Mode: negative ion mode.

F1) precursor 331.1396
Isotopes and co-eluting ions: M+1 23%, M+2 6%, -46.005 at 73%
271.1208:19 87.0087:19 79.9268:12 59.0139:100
The ion is C15H23O8-. (p = 0.99). Eluted at 1118 s. Collision energy 30.
Assigned peaks: m/z 59.0139 C2H3O2- | m/z 87.0087 C3H3O3-

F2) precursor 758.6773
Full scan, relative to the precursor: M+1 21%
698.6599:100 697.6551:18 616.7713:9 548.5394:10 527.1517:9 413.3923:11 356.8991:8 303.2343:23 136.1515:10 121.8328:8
Unknown. Eluted at 1118 s. Collision energy 30.

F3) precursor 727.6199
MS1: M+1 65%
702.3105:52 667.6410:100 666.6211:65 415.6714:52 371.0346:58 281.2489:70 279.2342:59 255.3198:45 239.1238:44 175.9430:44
Unknown. Eluted at 1119 s. Collision energy 30.

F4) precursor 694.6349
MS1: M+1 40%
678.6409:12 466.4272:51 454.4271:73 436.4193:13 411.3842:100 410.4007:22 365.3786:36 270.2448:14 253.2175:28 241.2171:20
The ion is C43H84NO5-. (p = 1.00). Eluted at 1119 s. Collision energy 30.
Assigned peaks: m/z 241.2171 C15H29O2- | m/z 253.2175 C16H29O2- | m/z 365.3786 C25H49O- | m/z 410.4007 C26H52NO2- | m/z 411.3842 C26H51O3- | m/z 454.4271 C28H56NO3- | m/z 466.4272 C29H56NO3-

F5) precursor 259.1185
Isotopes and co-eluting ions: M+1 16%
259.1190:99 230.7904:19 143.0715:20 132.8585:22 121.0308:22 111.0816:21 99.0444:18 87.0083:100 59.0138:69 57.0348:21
The ion is C12H19O6-. (p = 0.99). Eluted at 1119 s. Collision energy 30.
Assigned peaks: m/z 57.0348 C3H5O- | m/z 59.0138 C2H3O2- | m/z 87.0083 C3H3O3- | m/z 99.0444 C5H7O2- | m/z 111.0816 C7H11O- | m/z 143.0715 C7H11O3- | m/z 259.1190 precursor

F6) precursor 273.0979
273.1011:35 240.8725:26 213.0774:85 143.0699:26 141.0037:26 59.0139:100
The ion is C12H17O7-. (p = 0.90). Eluted at 1120 s. Collision energy 30.
Assigned peaks: m/z 59.0139 C2H3O2- | m/z 141.0037 C2H5O7- | m/z 213.0774 C10H13O5- loss of C2H4O2 | m/z 273.1011 precursor

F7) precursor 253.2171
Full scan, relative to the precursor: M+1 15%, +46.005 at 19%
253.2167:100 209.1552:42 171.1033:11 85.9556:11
The ion is C16H29O2-. May be an in-source fragment. (p = 1.00). Eluted at 1120 s. Collision energy 30.
Assigned peaks: m/z 209.1552 C13H21O2- loss of C3H8 | m/z 253.2167 precursor

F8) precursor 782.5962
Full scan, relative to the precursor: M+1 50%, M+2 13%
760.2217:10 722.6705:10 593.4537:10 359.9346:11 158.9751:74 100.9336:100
Unassigned. Eluted at 1120 s. Collision energy 30.

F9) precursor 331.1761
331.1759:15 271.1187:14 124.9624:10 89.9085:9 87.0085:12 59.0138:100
The ion is C16H27O7-. (p = 0.98). Eluted at 1121 s. Collision energy 30.
Assigned peaks: m/z 59.0138 C2H3O2- | m/z 87.0085 C3H3O3- | m/z 271.1187 C13H19O6- loss of C3H8O | m/z 331.1759 precursor

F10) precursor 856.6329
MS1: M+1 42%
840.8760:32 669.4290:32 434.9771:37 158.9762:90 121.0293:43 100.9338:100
Unknown. Eluted at 1121 s. Collision energy 30.

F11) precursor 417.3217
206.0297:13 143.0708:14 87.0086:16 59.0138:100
The ion is C23H45O6-. (p = 0.95). Eluted at 1123 s. Collision energy 30.
Assigned peaks: m/z 59.0138 C2H3O2- | m/z 87.0086 C3H3O3- | m/z 143.0708 C7H11O3-

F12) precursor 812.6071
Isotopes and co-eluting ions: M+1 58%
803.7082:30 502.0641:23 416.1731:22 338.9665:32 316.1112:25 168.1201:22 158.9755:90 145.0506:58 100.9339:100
Unknown. Eluted at 1123 s. Collision energy 30.

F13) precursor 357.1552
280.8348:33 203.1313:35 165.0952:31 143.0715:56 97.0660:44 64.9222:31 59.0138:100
The ion is C17H25O8-. (p = 0.96). Eluted at 1123 s. Collision energy 30.
Assigned peaks: m/z 59.0138 C2H3O2- | m/z 97.0660 C6H9O- | m/z 143.0715 C7H11O3-

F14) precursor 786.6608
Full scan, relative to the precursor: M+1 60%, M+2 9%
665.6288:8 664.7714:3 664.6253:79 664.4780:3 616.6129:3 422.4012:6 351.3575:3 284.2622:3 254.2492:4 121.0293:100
Not annotated. Eluted at 1124 s. Collision energy 30.

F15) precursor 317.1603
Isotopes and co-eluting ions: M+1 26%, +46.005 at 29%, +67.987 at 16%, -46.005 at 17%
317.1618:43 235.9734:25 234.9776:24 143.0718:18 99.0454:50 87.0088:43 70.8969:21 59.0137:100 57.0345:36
The ion is C15H25O7-. (p = 0.92). Eluted at 1124 s. Collision energy 30.
Assigned peaks: m/z 57.0345 C3H5O- | m/z 59.0137 C2H3O2- | m/z 87.0088 C3H3O3- | m/z 99.0454 C5H7O2- | m/z 143.0718 C7H11O3- | m/z 317.1618 precursor

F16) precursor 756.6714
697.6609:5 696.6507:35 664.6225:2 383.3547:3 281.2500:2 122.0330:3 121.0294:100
Ion C45H90NO7-, likely [M+CH3COO]- of C43H87NO5; structure open. Likely class: Sphingolipids. (p = 0.98). Eluted at 1124 s. Collision energy 30.
Assigned peaks: m/z 121.0294 C7H5O2- | m/z 696.6507 C43H86NO5- loss of C2H4O2

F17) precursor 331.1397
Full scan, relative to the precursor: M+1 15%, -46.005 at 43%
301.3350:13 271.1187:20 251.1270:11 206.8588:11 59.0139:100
The ion is C15H23O8-. (p = 0.94). Eluted at 1124 s. Collision energy 30.
Assigned peaks: m/z 59.0139 C2H3O2- | m/z 271.1187 C13H19O6- loss of C2H4O2

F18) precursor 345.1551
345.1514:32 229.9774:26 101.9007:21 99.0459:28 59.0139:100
The ion is C16H25O8-. (p = 0.93). Eluted at 1124 s. Collision energy 30.
Assigned peaks: m/z 59.0139 C2H3O2- | m/z 99.0459 C5H7O2- | m/z 345.1514 precursor

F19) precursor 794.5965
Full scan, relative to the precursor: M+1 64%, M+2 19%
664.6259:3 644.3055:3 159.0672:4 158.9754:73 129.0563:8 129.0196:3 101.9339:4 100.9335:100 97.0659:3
Unassigned. Eluted at 1124 s. Collision energy 30.

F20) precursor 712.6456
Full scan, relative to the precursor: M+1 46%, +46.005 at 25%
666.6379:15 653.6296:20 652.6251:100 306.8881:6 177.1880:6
The ion is C43H86NO6-. Likely class: Sphingolipids. (p = 0.99). Eluted at 1125 s. Collision energy 30.
Assigned peaks: m/z 652.6251 C41H82NO4- loss of C2H4O2

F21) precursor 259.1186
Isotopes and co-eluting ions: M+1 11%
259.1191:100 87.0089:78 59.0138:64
The ion is C12H19O6-. (p = 0.98). Eluted at 1125 s. Collision energy 30.
Assigned peaks: m/z 59.0138 C2H3O2- | m/z 87.0089 C3H3O3- | m/z 259.1191 precursor

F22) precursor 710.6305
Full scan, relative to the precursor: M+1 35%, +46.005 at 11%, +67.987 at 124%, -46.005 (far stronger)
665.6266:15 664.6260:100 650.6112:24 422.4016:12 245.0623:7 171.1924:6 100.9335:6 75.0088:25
The ion is C43H84NO6-. (p = 1.00). Eluted at 1126 s. Collision energy 30.
Assigned peaks: m/z 75.0088 C2H3O3- | m/z 664.6260 C42H82NO4- loss of CH2O2

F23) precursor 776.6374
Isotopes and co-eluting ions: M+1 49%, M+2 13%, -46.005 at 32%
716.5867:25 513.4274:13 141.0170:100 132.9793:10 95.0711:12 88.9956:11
No annotation. Eluted at 1126 s. Collision energy 30.

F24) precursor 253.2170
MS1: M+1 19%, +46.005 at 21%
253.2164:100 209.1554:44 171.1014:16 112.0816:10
The ion is C16H29O2-. May be an in-source fragment. (p = 1.00). Eluted at 1126 s. Collision energy 30.
Assigned peaks: m/z 209.1554 C13H21O2- loss of C3H8 | m/z 253.2164 precursor

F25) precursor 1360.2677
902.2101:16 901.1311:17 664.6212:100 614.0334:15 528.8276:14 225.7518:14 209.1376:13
Unknown. Eluted at 1126 s. Collision energy 30.

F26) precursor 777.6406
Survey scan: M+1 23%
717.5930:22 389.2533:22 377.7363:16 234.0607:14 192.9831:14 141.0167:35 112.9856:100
No annotation. Eluted at 1127 s. Collision energy 30.

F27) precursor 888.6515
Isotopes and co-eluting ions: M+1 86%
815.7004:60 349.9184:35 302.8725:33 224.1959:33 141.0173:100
No annotation. Eluted at 1127 s. Collision energy 30.

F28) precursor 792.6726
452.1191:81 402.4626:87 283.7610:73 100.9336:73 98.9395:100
No confident match or formula. Eluted at 1128 s. Collision energy 30.

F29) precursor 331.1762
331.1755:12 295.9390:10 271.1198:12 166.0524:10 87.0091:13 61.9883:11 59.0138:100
The ion is C16H27O7-. (p = 0.98). Eluted at 1128 s. Collision energy 30.
Assigned peaks: m/z 59.0138 C2H3O2- | m/z 87.0091 C3H3O3- | m/z 331.1755 precursor

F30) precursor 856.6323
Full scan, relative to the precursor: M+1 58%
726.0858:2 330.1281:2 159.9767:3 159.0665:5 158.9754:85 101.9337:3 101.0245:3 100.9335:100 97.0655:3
No confident match or formula. Eluted at 1128 s. Collision energy 30.

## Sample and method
MS platform: Thermo Orbitrap ID-X Tribrid
Preparation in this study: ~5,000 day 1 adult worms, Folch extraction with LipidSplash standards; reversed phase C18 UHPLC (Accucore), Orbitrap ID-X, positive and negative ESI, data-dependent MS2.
Method: negative mode lipidomics, C18
Run type: pooled QC
Sample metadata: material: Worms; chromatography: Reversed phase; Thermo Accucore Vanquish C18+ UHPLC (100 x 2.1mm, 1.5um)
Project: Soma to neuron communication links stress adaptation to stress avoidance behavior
